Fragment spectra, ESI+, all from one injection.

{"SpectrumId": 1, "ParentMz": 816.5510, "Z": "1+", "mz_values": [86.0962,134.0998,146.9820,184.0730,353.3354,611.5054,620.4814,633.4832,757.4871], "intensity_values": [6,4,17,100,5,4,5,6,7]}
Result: Composition C45H80NNaO8P+; not identified further. Another ion of the same compound would help confirm this. tR 9.5 min. CE 30.
Peaks: m/z 86.0962 C5H12N+; m/z 146.9820 C2H5NaO4P+

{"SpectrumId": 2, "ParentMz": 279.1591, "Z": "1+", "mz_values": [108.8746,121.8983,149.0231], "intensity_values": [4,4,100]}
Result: Composition C16H23O4+; not identified further. tR 9.7 min. CE 30.
Peaks: m/z 149.0231 C8H5O3+
Structure candidates for C16H22O4 [M+H]+, most likely first: Dibutyl phthalate, CCCCOC(=O)c1ccccc1C(=O)OCCCC, p=0.26; Diisobutyl phthalate, CC(C)COC(=O)c1ccccc1C(=O)OCC(C)C, p=0.05; Octyl hydrogen phthalate, CCCCCCCCOC(=O)c1ccccc1C(=O)O, p=0.05; something else, p=0.64

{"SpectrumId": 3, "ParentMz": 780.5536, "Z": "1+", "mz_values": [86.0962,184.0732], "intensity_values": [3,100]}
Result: C44H79NO8P+; most likely C44H78NO8P as [M+H]+. No structure assigned. tR 9.7 min. CE 30.
Peaks: m/z 184.0732 C5H15NO4P+

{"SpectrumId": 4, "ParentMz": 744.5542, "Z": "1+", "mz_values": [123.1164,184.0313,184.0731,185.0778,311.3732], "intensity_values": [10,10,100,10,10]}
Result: Composition C41H79NO8P+; not identified further. Likely class: Glycerophospholipids. tR 9.5 min. CE 30.
Peaks: m/z 123.1164 C9H15+; m/z 184.0731 C5H15NO4P+

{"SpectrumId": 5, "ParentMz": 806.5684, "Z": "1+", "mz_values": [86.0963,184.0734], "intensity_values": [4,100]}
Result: Lipid PC 38:6 (C46H80NO8P, [M+H]+); chains and positions are not fixed. tR 9.7 min. CE 30.
Peaks: m/z 184.0734 C5H15NO4P+

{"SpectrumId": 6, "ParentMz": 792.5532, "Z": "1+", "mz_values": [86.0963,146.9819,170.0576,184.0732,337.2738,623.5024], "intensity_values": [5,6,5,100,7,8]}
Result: Best ion formula, uncertain: C45H79NO8P+. tR 9.7 min. CE 30.
Peaks: m/z 86.0963 C5H12N+; m/z 170.0576 C4H13NO4P+; m/z 184.0732 C5H15NO4P+; m/z 337.2738 C21H37O3+; m/z 623.5024 C41H67O4+

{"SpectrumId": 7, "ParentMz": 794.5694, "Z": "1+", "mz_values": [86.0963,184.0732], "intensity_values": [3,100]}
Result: C45H81NO8P+; most likely C45H80NO8P as [M+H]+. No structure assigned. tR 9.6 min. CE 30.
Peaks: m/z 184.0732 C5H15NO4P+

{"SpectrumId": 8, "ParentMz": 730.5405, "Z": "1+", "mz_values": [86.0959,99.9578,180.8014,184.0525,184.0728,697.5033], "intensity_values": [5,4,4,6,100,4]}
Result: phosphatidylcholine; PC 32:2; C40H76NO8P; [M+H]+. tR 9.6 min. CE 30.
Peaks: m/z 86.0959 C5H12N+; m/z 184.0728 C5H15NO4P+

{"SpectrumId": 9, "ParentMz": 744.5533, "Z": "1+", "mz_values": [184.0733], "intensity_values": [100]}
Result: C41H79NO8P+; most likely C41H78NO8P as [M+H]+. No structure assigned. tR 9.7 min. CE 30.
Peaks: m/z 184.0733 C5H15NO4P+

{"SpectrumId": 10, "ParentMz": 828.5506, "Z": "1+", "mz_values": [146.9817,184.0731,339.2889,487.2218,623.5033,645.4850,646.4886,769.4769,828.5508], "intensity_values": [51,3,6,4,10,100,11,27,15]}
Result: Composition C46H80NNaO8P+; not identified further. Likely class: Glycerophospholipids. tR 9.6 min. CE 30.
Peaks: m/z 146.9817 C2H5NaO4P+; m/z 339.2889 C21H39O3+; m/z 623.5033 C41H67O4+; m/z 769.4769 C43H71NaO8P+ (C3H9N lost); m/z 828.5508 C46H80NNaO8P+ (precursor)

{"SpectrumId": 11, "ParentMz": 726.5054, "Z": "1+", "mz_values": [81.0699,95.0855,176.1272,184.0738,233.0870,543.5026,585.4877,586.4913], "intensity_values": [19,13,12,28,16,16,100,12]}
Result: Composition C40H73NO8P+; not identified further. tR 9.6 min. CE 30.
Peaks: m/z 81.0699 C6H9+; m/z 95.0855 C7H11+; m/z 176.1272 C8H18NO3+; m/z 184.0738 C5H15NO4P+; m/z 585.4877 C38H65O4+

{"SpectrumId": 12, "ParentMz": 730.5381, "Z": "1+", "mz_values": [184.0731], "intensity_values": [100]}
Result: Fragments are those of a phosphatidylcholine. Mass fits PC 32:2, C40H76NO8P, as [M+H]+. tR 9.5 min. CE 30.
Peaks: m/z 184.0731 C5H15NO4P+

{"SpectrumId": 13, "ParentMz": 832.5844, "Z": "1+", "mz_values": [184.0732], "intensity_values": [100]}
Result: C48H83NO8P+; most likely C48H82NO8P as [M+H]+. No structure assigned. tR 9.5 min. CE 30.
Peaks: m/z 184.0732 C5H15NO4P+

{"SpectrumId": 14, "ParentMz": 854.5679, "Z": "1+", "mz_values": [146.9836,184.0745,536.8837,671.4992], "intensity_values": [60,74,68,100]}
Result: Lipid PC 40:7 (C48H82NO8P, [M+Na]+); chains and positions are not fixed. Another ion of the same compound would help confirm this. tR 9.5 min. CE 30.
Peaks: m/z 146.9836 C4H4O4P+; m/z 184.0745 C12H10NO+

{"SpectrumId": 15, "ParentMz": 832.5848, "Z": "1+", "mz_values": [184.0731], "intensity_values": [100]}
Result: C48H83NO8P+; most likely C48H82NO8P as [M+H]+. No structure assigned. tR 9.6 min. CE 30.
Peaks: m/z 184.0731 C5H15NO4P+

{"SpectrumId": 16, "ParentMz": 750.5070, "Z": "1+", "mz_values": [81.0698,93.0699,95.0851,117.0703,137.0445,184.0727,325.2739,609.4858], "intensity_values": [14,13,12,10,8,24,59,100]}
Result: Composition C42H73NO8P+; not identified further. tR 9.6 min. CE 30.
Peaks: m/z 81.0698 C6H9+; m/z 93.0699 C7H9+; m/z 95.0851 C7H11+; m/z 117.0703 C9H9+; m/z 137.0445 C4H9O5+; m/z 184.0727 C5H15NO4P+; m/z 325.2739 C20H37O3+; m/z 609.4858 C40H65O4+

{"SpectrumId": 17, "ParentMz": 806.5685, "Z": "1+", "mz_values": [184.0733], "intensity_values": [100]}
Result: Lipid PC 38:6 (C46H80NO8P, [M+H]+); chains and positions are not fixed. tR 9.6 min. CE 30.
Peaks: m/z 184.0733 C5H15NO4P+

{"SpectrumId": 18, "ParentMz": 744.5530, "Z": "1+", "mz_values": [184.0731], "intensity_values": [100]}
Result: C41H79NO8P+; most likely C41H78NO8P as [M+H]+. No structure assigned. tR 9.6 min. CE 30.
Peaks: m/z 184.0731 C5H15NO4P+

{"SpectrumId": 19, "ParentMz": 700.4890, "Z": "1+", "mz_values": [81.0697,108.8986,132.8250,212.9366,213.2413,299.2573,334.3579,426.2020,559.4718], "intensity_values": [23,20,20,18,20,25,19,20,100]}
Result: PE 33:3, C38H70NO8P, [M+H]+; phosphatidylethanolamine by its class-specific fragments. tR 9.5 min. CE 30.
Peaks: m/z 81.0697 C6H9+; m/z 299.2573 C18H35O3+; m/z 559.4718 C36H63O4+

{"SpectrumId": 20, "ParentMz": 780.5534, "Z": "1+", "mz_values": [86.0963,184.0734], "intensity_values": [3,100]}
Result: C44H79NO8P+; most likely C44H78NO8P as [M+H]+. No structure assigned. tR 9.5 min. CE 30.
Peaks: m/z 184.0734 C5H15NO4P+

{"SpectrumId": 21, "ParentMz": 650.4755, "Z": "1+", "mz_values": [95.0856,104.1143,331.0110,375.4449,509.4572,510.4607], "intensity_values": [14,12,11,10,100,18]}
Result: Level 3: PE 29:0 | C34H68NO8P | [M+H]+. Only the total of carbons and double bonds is known. tR 9.7 min. CE 30.
Peaks: m/z 95.0856 C7H11+

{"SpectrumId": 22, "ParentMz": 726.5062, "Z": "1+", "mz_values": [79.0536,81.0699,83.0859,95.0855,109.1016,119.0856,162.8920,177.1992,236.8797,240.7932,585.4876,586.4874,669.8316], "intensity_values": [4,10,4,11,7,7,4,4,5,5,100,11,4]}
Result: [M+H]+ of PE 35:4, C40H72NO8P (rule-based lipid annotation). Sum composition; the individual chains are not resolved. tR 9.5 min. CE 30.
Peaks: m/z 81.0699 C6H9+; m/z 83.0859 C6H11+; m/z 95.0855 C7H11+; m/z 109.1016 C8H13+; m/z 119.0856 C9H11+; m/z 585.4876 C38H65O4+

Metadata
Species: Caenorhabditis elegans
Acquired on: Thermo Orbitrap ID-X Tribrid
Material: whole worms (day 1 adults)
Medium: NGM plates with OP50, 51 mM NaCl
Time: day 1 adult
Method: positive mode lipidomics, C18
Genotype: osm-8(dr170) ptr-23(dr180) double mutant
Run details: sample source: C.Elegans tissue
Data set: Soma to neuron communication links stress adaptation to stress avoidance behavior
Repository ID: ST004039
